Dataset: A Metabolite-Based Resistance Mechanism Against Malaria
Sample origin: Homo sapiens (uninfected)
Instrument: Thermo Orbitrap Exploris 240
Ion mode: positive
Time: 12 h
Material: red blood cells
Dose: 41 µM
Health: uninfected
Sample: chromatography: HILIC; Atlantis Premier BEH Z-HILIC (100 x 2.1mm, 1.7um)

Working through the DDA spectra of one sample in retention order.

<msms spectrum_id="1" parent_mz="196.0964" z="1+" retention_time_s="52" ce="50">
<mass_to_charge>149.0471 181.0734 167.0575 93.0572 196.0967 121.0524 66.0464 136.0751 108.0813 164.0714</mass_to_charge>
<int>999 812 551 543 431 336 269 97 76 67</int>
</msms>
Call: C10H14NO3+; most likely C10H13NO3 as [M+H]+. No structure assigned. Class: Benzene and substituted derivatives.
Chance of each structure for C10H13NO3 [M+H]+: Damascenine, CNc1c(OC)cccc1C(=O)OC: 0.22; something else: 0.78
Annotated peaks: 93.0572 C6H7N+•; 108.0813 C7H10N+; 121.0524 C7H7NO+•; 136.0751 C8H10NO+; 149.0471 C8H7NO2+•; 167.0575 C8H9NO3+•; 181.0734 C9H11NO3+•; 196.0967 precursor

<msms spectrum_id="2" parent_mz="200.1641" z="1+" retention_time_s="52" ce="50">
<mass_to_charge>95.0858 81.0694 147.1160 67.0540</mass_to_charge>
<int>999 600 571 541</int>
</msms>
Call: Composition C11H22NO2+; not identified further.
Annotated peaks: 67.0540 C5H7+; 81.0694 C6H9+; 95.0858 C7H11+; 147.1160 C11H15+

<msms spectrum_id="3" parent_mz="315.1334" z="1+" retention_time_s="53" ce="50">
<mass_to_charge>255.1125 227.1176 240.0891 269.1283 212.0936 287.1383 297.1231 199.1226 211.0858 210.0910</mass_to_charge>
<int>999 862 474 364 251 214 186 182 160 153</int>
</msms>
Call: Composition C17H19N2O4+; not identified further.
Annotated peaks: 199.1226 C13H15N2+; 210.0910 C14H12NO+; 211.0858 C13H11N2O+; 212.0936 C13H12N2O+•; 227.1176 C14H15N2O+; 240.0891 C14H12N2O2+•; 255.1125 C15H15N2O2+; 269.1283 C16H17N2O2+; 287.1383 C16H19N2O3+; 297.1231 C17H17N2O3+

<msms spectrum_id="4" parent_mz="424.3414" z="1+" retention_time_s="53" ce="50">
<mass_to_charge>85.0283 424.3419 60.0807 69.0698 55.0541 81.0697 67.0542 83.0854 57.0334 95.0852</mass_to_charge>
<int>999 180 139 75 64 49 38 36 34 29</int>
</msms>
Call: Composition C25H46NO4+; not identified further. Class: Fatty Acyls.
Annotated peaks: 55.0541 C4H7+; 60.0807 C3H10N+; 69.0698 C5H9+; 81.0697 C6H9+; 85.0283 C4H5O2+; 424.3419 precursor

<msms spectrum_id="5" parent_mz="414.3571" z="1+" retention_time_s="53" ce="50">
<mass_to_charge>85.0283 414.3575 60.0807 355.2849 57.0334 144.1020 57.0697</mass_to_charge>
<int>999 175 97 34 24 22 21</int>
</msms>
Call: Level 3: CAR 17:0 | C24H47NO4 | [M+H]+. The spectrum gives chain length, not branching or attachment site.
Annotated peaks: 60.0807 C3H10N+; 85.0283 C4H5O2+; 414.3575 precursor

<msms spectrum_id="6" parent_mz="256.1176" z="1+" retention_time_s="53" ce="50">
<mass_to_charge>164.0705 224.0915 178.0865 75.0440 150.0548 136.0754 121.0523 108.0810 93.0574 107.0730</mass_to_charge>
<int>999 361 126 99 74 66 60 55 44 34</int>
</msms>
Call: Composition C12H18NO5+; not identified further.
Annotated peaks: 75.0440 C3H7O2+; 108.0810 C7H10N+; 136.0754 C8H10NO+; 150.0548 C8H8NO2+; 164.0705 C9H10NO2+; 178.0865 C10H12NO2+; 224.0915 C11H14NO4+

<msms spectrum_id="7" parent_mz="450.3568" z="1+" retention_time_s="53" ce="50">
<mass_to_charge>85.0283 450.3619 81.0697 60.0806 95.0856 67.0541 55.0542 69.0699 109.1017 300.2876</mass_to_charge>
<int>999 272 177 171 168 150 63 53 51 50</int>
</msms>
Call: Composition C27H48NO4+; not identified further. Class: Fatty Acyls.
Annotated peaks: 55.0542 C4H7+; 60.0806 C3H10N+; 67.0541 C5H7+; 69.0699 C5H9+; 81.0697 C6H9+; 85.0283 C4H5O2+; 95.0856 C7H11+; 109.1017 C8H13+; 450.3619 precursor

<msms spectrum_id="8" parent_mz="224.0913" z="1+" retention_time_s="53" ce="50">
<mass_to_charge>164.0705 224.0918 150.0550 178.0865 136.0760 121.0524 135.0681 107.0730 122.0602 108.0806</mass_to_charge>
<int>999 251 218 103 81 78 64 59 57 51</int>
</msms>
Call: Composition C11H14NO4+; not identified further.
Annotated peaks: 108.0806 C7H10N+; 122.0602 C7H8NO+; 136.0760 C8H10NO+; 150.0550 C8H8NO2+; 164.0705 C9H10NO2+; 178.0865 C10H12NO2+; 224.0918 precursor

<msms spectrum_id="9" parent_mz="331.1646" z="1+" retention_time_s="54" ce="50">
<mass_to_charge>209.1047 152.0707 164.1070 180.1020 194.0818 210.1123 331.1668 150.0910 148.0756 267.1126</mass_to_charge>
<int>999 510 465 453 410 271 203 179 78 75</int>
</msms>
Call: Best ion formula, uncertain: C18H23N2O4+.
Annotated peaks: 148.0756 C9H10NO+; 150.0910 C9H12NO+; 152.0707 C8H10NO2+; 164.1070 C10H14NO+; 180.1020 C10H14NO2+; 194.0818 C10H12NO3+; 209.1047 C11H15NO3+•; 210.1123 C11H16NO3+; 267.1126 C16H15N2O2+; 331.1668 precursor

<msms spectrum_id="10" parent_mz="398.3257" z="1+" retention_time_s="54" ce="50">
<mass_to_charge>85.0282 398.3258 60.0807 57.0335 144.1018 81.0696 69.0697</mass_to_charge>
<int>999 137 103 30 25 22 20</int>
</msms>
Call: Level 3: CAR 16:1 | C23H43NO4 | [M+H]+.
Annotated peaks: 60.0807 C3H10N+; 85.0282 C4H5O2+; 398.3258 precursor

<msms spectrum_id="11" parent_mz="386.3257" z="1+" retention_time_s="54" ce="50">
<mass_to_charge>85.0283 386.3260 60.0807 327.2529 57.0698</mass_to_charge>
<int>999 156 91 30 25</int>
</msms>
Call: Fragments are those of a acylcarnitine. Mass fits CAR 15:0, C22H43NO4, as [M+H]+.
Annotated peaks: 60.0807 C3H10N+; 85.0283 C4H5O2+; 386.3260 precursor

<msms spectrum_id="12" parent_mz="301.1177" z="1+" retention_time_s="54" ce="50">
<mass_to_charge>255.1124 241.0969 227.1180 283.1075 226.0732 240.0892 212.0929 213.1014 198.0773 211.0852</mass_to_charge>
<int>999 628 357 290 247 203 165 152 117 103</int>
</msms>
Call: Composition C16H17N2O4+; not identified further.
Annotated peaks: 213.1014 C13H13N2O+; 226.0732 C13H10N2O2+•; 227.1180 C14H15N2O+; 240.0892 C14H12N2O2+•; 241.0969 C14H13N2O2+; 255.1124 C15H15N2O2+; 283.1075 C16H15N2O3+

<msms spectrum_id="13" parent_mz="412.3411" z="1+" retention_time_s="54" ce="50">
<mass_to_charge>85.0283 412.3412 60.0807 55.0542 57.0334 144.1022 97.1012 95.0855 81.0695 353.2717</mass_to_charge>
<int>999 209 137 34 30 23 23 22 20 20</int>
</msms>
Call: Composition C24H46NO4+; not identified further. Class: Fatty Acyls.
Annotated peaks: 60.0807 C3H10N+; 85.0283 C4H5O2+; 412.3412 precursor

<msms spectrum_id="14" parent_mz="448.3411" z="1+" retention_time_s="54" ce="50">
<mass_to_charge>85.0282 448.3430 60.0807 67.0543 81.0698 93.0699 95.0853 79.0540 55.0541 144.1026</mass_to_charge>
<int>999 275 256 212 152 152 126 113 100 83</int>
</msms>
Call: Composition C27H46NO4+; not identified further. Class: Fatty Acyls.
Annotated peaks: 55.0541 C4H7+; 60.0807 C3H10N+; 67.0543 C5H7+; 79.0540 C6H7+; 81.0698 C6H9+; 85.0282 C4H5O2+; 93.0699 C7H9+; 95.0853 C7H11+; 144.1026 C7H14NO2+; 448.3430 precursor

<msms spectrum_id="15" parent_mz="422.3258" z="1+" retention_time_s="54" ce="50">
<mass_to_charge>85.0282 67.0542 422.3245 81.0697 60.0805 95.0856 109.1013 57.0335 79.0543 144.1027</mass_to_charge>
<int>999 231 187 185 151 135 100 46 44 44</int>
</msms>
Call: Composition C25H44NO4+; not identified further. Class: Fatty Acyls.
Annotated peaks: 57.0335 C3H5O+; 60.0805 C3H10N+; 67.0542 C5H7+; 79.0543 C6H7+; 81.0697 C6H9+; 85.0282 C4H5O2+; 95.0856 C7H11+; 109.1013 C8H13+; 144.1027 C7H14NO2+; 422.3245 precursor

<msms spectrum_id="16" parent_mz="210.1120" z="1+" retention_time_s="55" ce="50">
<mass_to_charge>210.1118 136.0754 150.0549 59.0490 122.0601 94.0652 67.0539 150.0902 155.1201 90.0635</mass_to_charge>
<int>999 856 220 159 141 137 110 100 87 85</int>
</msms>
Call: Composition C11H16NO3+; not identified further.
Annotated peaks: 59.0490 C3H7O+; 67.0539 C5H7+; 94.0652 C6H8N+; 122.0601 C7H8NO+; 136.0754 C8H10NO+; 150.0549 C8H8NO2+; 150.0902 C9H12NO+; 210.1118 precursor

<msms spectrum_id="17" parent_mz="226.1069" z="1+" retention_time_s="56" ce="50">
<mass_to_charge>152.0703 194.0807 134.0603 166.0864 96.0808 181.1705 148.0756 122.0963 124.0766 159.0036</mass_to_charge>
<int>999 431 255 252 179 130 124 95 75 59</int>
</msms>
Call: C11H16NO4+; most likely C11H15NO4 as [M+H]+. No structure assigned.
Annotated peaks: 96.0808 C6H10N+; 122.0963 C8H12N+; 134.0603 C8H8NO+; 148.0756 C9H10NO+; 152.0703 C8H10NO2+; 166.0864 C9H12NO2+; 194.0807 C10H12NO3+

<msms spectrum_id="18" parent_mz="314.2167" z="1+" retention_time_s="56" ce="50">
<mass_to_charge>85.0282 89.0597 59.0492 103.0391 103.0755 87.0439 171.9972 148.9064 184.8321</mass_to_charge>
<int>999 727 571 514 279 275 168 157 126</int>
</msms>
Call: C13H32NO7+; most likely C13H28O7 as [M+NH4]+. No structure assigned. Class: Organooxygen compounds.
Chance of each structure for C13H28O7 [M+NH4]+: hexaethylene glycol monomethyl ether, COCCOCCOCCOCCOCCOCCO: 0.43; COCCOCCOCCOCCOCC(OC)OC (in silico): 0.05; something else: 0.52
Annotated peaks: 59.0492 C3H7O+; 85.0282 C4H5O2+; 87.0439 C4H7O2+; 89.0597 C4H9O2+; 103.0391 C4H7O3+; 103.0755 C5H11O2+

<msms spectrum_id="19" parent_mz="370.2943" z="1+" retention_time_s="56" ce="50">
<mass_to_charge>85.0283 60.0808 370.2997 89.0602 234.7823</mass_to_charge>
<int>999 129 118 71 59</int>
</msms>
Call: Composition C21H40NO4+; not identified further. Class: Fatty Acyls.
Annotated peaks: 60.0808 C3H10N+; 85.0283 C4H5O2+

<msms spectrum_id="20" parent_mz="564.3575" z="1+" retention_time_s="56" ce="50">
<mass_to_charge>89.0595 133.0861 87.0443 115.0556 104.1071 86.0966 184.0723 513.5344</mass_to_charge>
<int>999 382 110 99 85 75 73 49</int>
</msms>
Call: dodecaethylene glycol, OCCOCCOCCOCCOCCOCCOCCOCCOCCOCCOCCOCCO; C24H50O13, [M+NH4]+. No standard was run. Class: Organooxygen compounds.
Chance of each structure for C24H50O13 [M+NH4]+: dodecaethylene glycol, OCCOCCOCCOCCOCCOCCOCCOCCOCCOCCOCCOCCO: 0.93; something else: 0.07
Annotated peaks: 87.0443 C4H7O2+; 89.0595 C4H9O2+ from *CCOCCO; 133.0861 C6H13O3+ from *CCOCCOCCO

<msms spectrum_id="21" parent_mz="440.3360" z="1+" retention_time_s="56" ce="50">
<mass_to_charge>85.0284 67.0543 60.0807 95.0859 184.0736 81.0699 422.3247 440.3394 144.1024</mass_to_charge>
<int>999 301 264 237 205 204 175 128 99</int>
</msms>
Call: CAR 18:2;O, C25H45NO5, [M+H]+; acylcarnitine by its class-specific fragments.
Annotated peaks: 60.0807 C3H10N+; 67.0543 C5H7+; 81.0699 C6H9+; 85.0284 C4H5O2+; 95.0859 C7H11+; 144.1024 C7H14NO2+; 184.0736 C9H12O4+•; 440.3394 precursor

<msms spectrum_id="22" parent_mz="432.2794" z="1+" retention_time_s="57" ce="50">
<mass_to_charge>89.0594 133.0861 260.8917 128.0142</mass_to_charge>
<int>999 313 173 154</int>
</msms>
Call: Composition C18H42NO10+; not identified further.
Annotated peaks: 89.0594 C4H9O2+; 133.0861 C6H13O3+

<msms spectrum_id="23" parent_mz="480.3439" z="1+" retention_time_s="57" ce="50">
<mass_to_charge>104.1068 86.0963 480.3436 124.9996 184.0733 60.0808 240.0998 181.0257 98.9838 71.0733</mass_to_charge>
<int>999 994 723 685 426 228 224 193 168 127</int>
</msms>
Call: C24H51NO6P+; most likely C24H50NO6P as [M+H]+. No structure assigned. Class: Glycerophospholipids.
Annotated peaks: 60.0808 C3H10N+; 86.0963 C5H12N+; 98.9838 H4O4P+; 104.1068 C5H14NO+; 124.9996 C2H6O4P+; 181.0257 C5H10O5P+; 184.0733 C5H15NO4P+; 240.0998 C8H19NO5P+; 480.3436 precursor

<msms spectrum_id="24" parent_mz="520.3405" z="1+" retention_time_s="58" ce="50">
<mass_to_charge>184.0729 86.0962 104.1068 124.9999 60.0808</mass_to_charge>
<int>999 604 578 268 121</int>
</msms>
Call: Level 3: LPC 18:2 | C26H50NO7P | [M+H]+.
Annotated peaks: 60.0808 C3H10N+; 86.0962 C5H12N+; 104.1068 C5H14NO+; 124.9999 C2H6O4P+; 184.0729 C5H15NO4P+

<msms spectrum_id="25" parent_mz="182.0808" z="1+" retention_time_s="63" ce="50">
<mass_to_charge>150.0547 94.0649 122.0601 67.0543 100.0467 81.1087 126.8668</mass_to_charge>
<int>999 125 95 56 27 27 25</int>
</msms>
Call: C9H12NO3+; most likely C9H11NO3 as [M+H]+. No structure assigned.
Chance of each structure for C9H11NO3 [M+H]+: 3-hydroxy-5-(methoxymethyl)-2-methylpyridine-4-carbaldehyde, COCc1cnc(C)c(O)c1C=O: 0.13; 1-methoxy-6-methyl-1,3-dihydrofuro[3,4-c]pyridin-7-ol, COC1OCc2cnc(C)c(O)c21: 0.07; something else: 0.80
Annotated peaks: 67.0543 C5H7+; 94.0649 C6H8N+; 122.0601 C7H8NO+; 150.0547 C8H8NO2+

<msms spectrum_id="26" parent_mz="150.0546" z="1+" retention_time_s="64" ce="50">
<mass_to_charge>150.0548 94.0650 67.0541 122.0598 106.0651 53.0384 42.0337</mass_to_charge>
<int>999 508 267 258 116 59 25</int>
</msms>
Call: Composition C8H8NO2+; not identified further. Class: Pyridines and derivatives.
Annotated peaks: 42.0337 C2H4N+; 53.0384 C4H5+; 67.0541 C5H7+; 94.0650 C6H8N+; 106.0651 C7H8N+; 122.0598 C7H8NO+; 150.0548 precursor

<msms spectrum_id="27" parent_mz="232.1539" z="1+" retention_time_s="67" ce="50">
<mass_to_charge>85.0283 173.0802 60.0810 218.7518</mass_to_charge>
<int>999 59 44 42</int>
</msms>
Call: Composition C11H22NO4+; not identified further.
Annotated peaks: 60.0810 C3H10N+; 85.0283 C4H5O2+; 173.0802 C8H13O4+

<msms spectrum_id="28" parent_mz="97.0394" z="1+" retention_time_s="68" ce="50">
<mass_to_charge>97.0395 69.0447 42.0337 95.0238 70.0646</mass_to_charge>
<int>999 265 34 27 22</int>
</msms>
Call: C4H5N2O+; most likely C4H4N2O as [M+H]+. No structure assigned.
Chance of each structure for C4H4N2O [M+H]+: 1H-imidazole-5-carbaldehyde, O=Cc1cnc[nH]1: 0.49; something else: 0.51
Annotated peaks: 42.0337 C2H4N+; 69.0447 C3H5N2+; 97.0395 precursor

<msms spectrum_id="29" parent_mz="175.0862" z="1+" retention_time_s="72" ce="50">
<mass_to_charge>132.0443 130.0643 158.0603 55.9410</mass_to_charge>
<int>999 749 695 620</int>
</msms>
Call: C10H11N2O+; most likely C10H10N2O as [M+H]+. No structure assigned.
Chance of each structure for C10H10N2O [M+H]+: indole-3-acetamide, NC(=O)Cc1c[nH]c2ccccc12: 0.34; something else: 0.66
Annotated peaks: 130.0643 C9H8N+; 132.0443 C8H6NO+; 158.0603 C10H8NO+

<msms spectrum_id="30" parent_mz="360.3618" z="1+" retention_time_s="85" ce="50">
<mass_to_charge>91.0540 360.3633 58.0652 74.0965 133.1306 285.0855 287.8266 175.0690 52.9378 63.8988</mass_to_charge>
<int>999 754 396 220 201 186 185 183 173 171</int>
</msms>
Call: Composition C25H46N+; not identified further. Class: Benzene and substituted derivatives.
Annotated peaks: 58.0652 C3H8N+; 74.0965 C4H12N+; 91.0540 C7H7+; 360.3633 precursor
